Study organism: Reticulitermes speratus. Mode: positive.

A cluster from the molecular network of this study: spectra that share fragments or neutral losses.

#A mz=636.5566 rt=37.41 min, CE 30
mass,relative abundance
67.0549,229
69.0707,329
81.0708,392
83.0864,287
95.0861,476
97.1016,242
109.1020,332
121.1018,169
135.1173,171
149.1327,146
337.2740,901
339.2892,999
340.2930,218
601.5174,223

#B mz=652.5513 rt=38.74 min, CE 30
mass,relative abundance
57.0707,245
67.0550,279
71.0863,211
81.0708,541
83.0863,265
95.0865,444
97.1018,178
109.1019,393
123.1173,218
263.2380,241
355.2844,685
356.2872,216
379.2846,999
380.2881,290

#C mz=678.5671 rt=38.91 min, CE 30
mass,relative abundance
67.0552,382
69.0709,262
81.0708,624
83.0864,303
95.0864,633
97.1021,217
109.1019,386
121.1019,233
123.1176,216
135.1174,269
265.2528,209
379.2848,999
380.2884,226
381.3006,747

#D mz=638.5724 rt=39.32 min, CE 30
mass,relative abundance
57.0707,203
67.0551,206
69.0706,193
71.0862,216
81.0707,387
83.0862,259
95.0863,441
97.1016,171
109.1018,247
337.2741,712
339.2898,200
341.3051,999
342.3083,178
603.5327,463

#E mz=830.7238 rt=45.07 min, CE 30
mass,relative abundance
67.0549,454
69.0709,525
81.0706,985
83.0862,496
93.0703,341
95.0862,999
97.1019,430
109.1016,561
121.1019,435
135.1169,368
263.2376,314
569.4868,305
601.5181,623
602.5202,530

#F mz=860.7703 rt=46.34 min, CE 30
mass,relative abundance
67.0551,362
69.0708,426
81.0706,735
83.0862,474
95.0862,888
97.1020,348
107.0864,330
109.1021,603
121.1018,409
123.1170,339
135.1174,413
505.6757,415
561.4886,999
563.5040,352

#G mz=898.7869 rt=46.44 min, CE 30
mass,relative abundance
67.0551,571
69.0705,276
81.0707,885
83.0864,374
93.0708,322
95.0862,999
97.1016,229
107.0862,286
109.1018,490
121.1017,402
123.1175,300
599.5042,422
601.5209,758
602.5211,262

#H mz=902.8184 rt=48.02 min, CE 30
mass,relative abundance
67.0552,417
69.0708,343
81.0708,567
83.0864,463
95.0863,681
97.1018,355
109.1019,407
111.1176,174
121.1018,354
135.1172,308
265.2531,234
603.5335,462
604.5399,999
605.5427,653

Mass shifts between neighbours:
G vs C: delta m/z 220.2198, +C16H28
H vs C: delta m/z 224.2513, +C16H32
C vs A: delta m/z 42.0105, +C2H2O
C vs B: delta m/z 26.0158, +C2H2
G vs E: delta m/z 68.0630, +C5H8
D vs A: delta m/z 2.0158, +H2
F vs A: delta m/z 224.2137, +C15H28O

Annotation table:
C: Ion formula probably C41H76NO6+.
G: triacylglycerol; TG 54:5; C57H100O6; [M+NH4]+.
H: Level 3: TG 54:3 | C57H104O6 | [M+NH4]+.
A: Lipid: DG 18:1_18:2 (C39H70O5, [M+NH4]+). Double-bond positions are not determined.
B: Ion formula probably C39H74NO6+.
E: Ion C52H96NO6+, likely [M+NH4]+ of C52H92O6; structure open.
D: Ion C39H76NO5+, likely [M+NH4]+ of C39H72O5; structure open. Class: Glycerolipids. Estimated probability 0.96.
F: Ion C54H102NO6+, likely [M+NH4]+ of C54H98O6; structure open. Class: Glycerolipids. Estimated probability 0.93.
